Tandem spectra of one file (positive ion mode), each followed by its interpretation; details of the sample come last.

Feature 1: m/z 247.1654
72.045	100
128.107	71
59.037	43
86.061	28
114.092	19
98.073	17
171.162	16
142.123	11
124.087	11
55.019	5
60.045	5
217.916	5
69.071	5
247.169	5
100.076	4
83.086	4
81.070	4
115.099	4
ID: Likely formula C11H22N2O4 ([M+H]+, ion C11H23N2O4+). Confidence 0.98. Elutes at 8.5 min.
Fragment ions: m/z 55.019 C3H3O+; m/z 60.045 C2H6NO+; m/z 69.071 C5H9+; m/z 72.045 C3H6NO+; m/z 81.070 C6H9+; m/z 83.086 C6H11+; m/z 86.061 C4H8NO+; m/z 114.092 C6H12NO+; m/z 128.107 C7H14NO+; m/z 142.123 C8H16NO+; m/z 247.169 precursor
Candidates for C11H22N2O4 [M+H]+, with the chance of each: NC(=O)CCCCCCCCCCO[N+](=O)[O-] (in silico), p=0.10; other, p=0.90

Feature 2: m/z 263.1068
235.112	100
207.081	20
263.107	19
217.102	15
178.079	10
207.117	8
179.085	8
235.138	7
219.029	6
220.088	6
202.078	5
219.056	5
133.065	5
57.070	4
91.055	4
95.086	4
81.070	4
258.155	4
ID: Ion formula C18H15O2+; adduct and structure open. Confidence 0.99. Elutes at 9.1 min.
Fragment ions: m/z 91.055 C7H7+; m/z 133.065 C9H9O+; m/z 178.079 C14H10+•; m/z 179.085 C14H11+ (loss of C4H4O2); m/z 207.081 C15H11O+ (loss of C3H4O); m/z 207.117 C16H15+ (loss of C2O2); m/z 217.102 C17H13+ (loss of CH2O2); m/z 235.112 C17H15O+ (loss of CO); m/z 263.107 precursor
Candidates for C18H16O3 [M+H-H2O]+, with the chance of each: CC(C(=O)O)c1ccc2c(c1)CCc1ccccc1C2=O, p=0.18; 2-(8-methylbenzo[b][1]benzoxepin-3-yl)propanoic acid, Cc1ccc2c(c1)C=Cc1cc(C(C)C(=O)O)ccc1O2, p=0.08; CCC(C(=O)O)c1cccc2c(-c3ccccc3)coc12 (in silico), p=0.03; other, p=0.71

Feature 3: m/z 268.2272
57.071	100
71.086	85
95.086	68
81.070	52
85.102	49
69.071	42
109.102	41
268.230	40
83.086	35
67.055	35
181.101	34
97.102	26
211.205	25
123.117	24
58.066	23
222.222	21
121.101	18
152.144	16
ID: Ion formula C16H30NO2+; adduct and structure open. Confidence 1.00. Elutes at 9.0 min.
Fragment ions: m/z 57.071 C4H9+; m/z 58.066 C3H8N+; m/z 67.055 C5H7+; m/z 69.071 C5H9+; m/z 71.086 C5H11+; m/z 81.070 C6H9+; m/z 83.086 C6H11+; m/z 85.102 C6H13+; m/z 95.086 C7H11+; m/z 97.102 C7H13+; m/z 109.102 C8H13+; m/z 121.101 C9H13+; m/z 123.117 C9H15+; m/z 152.144 C10H18N+; m/z 211.205 C14H27O+ (loss of C2H3NO); m/z 222.222 C15H28N+ (loss of CH2O2); m/z 268.230 precursor

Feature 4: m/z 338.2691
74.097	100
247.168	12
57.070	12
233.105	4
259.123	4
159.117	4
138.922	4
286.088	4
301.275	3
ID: Ion formula C20H36NO3+; adduct and structure open. Confidence 0.99. Elutes at 8.9 min.
Fragment ions: m/z 57.070 C4H9+; m/z 74.097 C4H12N+; m/z 159.117 C12H15+

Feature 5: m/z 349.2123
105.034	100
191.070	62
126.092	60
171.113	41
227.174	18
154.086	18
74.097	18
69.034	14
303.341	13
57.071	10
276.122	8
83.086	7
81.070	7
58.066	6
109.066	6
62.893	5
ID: Likely formula C19H28N2O4 ([M+H]+, ion C19H29N2O4+). Confidence 0.95. Elutes at 8.9 min.
Fragment ions: m/z 57.071 C4H9+; m/z 58.066 C3H8N+; m/z 69.034 C4H5O+; m/z 74.097 C4H12N+; m/z 81.070 C6H9+; m/z 83.086 C6H11+; m/z 105.034 C7H5O+; m/z 109.066 C7H9O+; m/z 126.092 C7H12NO+; m/z 154.086 C8H12NO2+; m/z 171.113 C8H15N2O2+; m/z 191.070 C11H11O3+

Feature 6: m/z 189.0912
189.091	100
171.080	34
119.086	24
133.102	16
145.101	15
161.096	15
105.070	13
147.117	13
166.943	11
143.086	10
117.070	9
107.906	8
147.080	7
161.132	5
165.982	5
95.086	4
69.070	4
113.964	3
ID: Ion formula C12H13O2+; adduct and structure open. Confidence 0.99. Elutes at 8.9 min.
Fragment ions: m/z 69.070 C5H9+; m/z 105.070 C8H9+ (loss of C4H4O2); m/z 117.070 C9H9+ (loss of C3H4O2); m/z 119.086 C9H11+ (loss of C3H2O2); m/z 133.102 C10H13+ (loss of C2O2); m/z 143.086 C11H11+ (loss of CH2O2); m/z 145.101 C11H13+ (loss of CO2); m/z 147.080 C10H11O+ (loss of C2H2O); m/z 161.096 C11H13O+ (loss of CO); m/z 171.080 C12H11O+ (loss of H2O); m/z 189.091 precursor

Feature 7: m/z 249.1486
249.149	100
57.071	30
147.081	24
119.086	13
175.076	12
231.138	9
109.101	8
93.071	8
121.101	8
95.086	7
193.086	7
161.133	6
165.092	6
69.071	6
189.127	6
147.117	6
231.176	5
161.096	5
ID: Ion formula C15H21O3+; adduct and structure open. Confidence 1.00. Elutes at 9.0 min.
Fragment ions: m/z 57.071 C4H9+; m/z 69.071 C5H9+; m/z 93.071 C7H9+; m/z 95.086 C7H11+; m/z 109.101 C8H13+; m/z 119.086 C9H11+; m/z 121.101 C9H13+; m/z 147.081 C10H11O+; m/z 147.117 C11H15+; m/z 161.096 C11H13O+ (loss of C4H8O2); m/z 161.133 C12H17+ (loss of C3H4O3); m/z 165.092 C10H13O2+ (loss of C5H8O); m/z 175.076 C11H11O2+ (loss of C4H10O); m/z 231.138 C15H19O2+ (loss of H2O); m/z 249.149 precursor

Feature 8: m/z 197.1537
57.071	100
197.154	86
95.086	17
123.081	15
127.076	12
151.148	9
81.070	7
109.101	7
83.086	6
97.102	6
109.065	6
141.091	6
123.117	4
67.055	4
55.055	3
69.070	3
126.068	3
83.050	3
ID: Likely formula C12H20O2 ([M+H]+, ion C12H21O2+). Confidence 0.94. Elutes at 9.1 min.
Fragment ions: m/z 57.071 C4H9+; m/z 81.070 C6H9+; m/z 83.086 C6H11+; m/z 95.086 C7H11+; m/z 97.102 C7H13+; m/z 109.065 C7H9O+ (loss of C5H12O); m/z 109.101 C8H13+ (loss of C4H8O2); m/z 123.081 C8H11O+ (loss of C4H10O); m/z 127.076 C7H11O2+ (loss of C5H10); m/z 141.091 C8H13O2+ (loss of C4H8); m/z 151.148 C11H19+ (loss of CH2O2); m/z 197.154 precursor

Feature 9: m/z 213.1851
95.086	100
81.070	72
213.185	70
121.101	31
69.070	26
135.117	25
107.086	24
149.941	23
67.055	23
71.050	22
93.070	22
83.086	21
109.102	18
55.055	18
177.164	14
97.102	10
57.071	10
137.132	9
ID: Likely formula C13H24O2 ([M+H]+, ion C13H25O2+). Confidence 0.90. Elutes at 9.0 min.
Fragment ions: m/z 55.055 C4H7+; m/z 57.071 C4H9+; m/z 67.055 C5H7+; m/z 69.070 C5H9+; m/z 71.050 C4H7O+; m/z 81.070 C6H9+; m/z 83.086 C6H11+; m/z 93.070 C7H9+; m/z 95.086 C7H11+; m/z 97.102 C7H13+; m/z 107.086 C8H11+; m/z 109.102 C8H13+; m/z 135.117 C10H15+ (loss of C3H10O2); m/z 137.132 C10H17+ (loss of C3H8O2); m/z 177.164 C13H21+ (loss of 2 H2O); m/z 213.185 precursor

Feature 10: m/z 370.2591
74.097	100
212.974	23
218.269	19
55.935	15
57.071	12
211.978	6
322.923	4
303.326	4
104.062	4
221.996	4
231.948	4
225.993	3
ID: Ion formula C20H36NO5+; adduct and structure open. Confidence 0.99. Elutes at 8.5 min.
Fragment ions: m/z 57.071 C4H9+; m/z 74.097 C4H12N+

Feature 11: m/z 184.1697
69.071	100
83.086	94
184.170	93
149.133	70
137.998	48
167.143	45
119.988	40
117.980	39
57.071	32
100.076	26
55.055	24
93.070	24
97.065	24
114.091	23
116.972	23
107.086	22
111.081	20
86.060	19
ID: Ion formula C11H22NO+; adduct and structure open. Confidence 0.99. Elutes at 8.8 min.
Fragment ions: m/z 55.055 C4H7+; m/z 57.071 C4H9+; m/z 69.071 C5H9+; m/z 83.086 C6H11+; m/z 86.060 C4H8NO+ (loss of C7H14); m/z 93.070 C7H9+ (loss of C4H13NO); m/z 97.065 C6H9O+ (loss of C5H13N); m/z 100.076 C5H10NO+ (loss of C6H12); m/z 107.086 C8H11+ (loss of C3H11NO); m/z 111.081 C7H11O+ (loss of C4H11N); m/z 114.091 C6H12NO+ (loss of C5H10); m/z 149.133 C11H17+ (loss of H2O + NH3); m/z 167.143 C11H19O+ (loss of NH3); m/z 184.170 precursor
Candidates for C11H23NO2 [M+H-H2O]+, with the chance of each: 3-hydroxyundecanamide, CCCCCCCCC(O)CC(N)=O, p=0.23; other, p=0.77

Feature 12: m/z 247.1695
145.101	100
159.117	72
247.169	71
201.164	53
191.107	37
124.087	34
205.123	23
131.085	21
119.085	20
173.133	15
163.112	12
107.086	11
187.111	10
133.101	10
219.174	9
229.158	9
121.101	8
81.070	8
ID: Ion formula C16H23O2+; adduct and structure open. Confidence 1.00. Elutes at 8.9 min.
Fragment ions: m/z 81.070 C6H9+; m/z 107.086 C8H11+; m/z 119.085 C9H11+; m/z 121.101 C9H13+; m/z 131.085 C10H11+; m/z 133.101 C10H13+; m/z 145.101 C11H13+; m/z 159.117 C12H15+ (loss of C4H8O2); m/z 163.112 C11H15O+ (loss of C5H8O); m/z 173.133 C13H17+ (loss of C3H6O2); m/z 191.107 C12H15O2+ (loss of C4H8); m/z 201.164 C15H21+ (loss of CH2O2); m/z 205.123 C13H17O2+ (loss of C3H6); m/z 219.174 C15H23O+ (loss of CO); m/z 247.169 precursor

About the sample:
Source given for the study: environmental samples
Mass spectrometer: Q Exactive
Setting: shipboard incubation experiment
Material: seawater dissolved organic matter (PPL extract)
Method: LC-MS/MS positive mode, Q Exactive
Data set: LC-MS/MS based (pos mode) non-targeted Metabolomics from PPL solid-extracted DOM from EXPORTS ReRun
Keywords: dom, EXPORTS, Marine Metabolomics
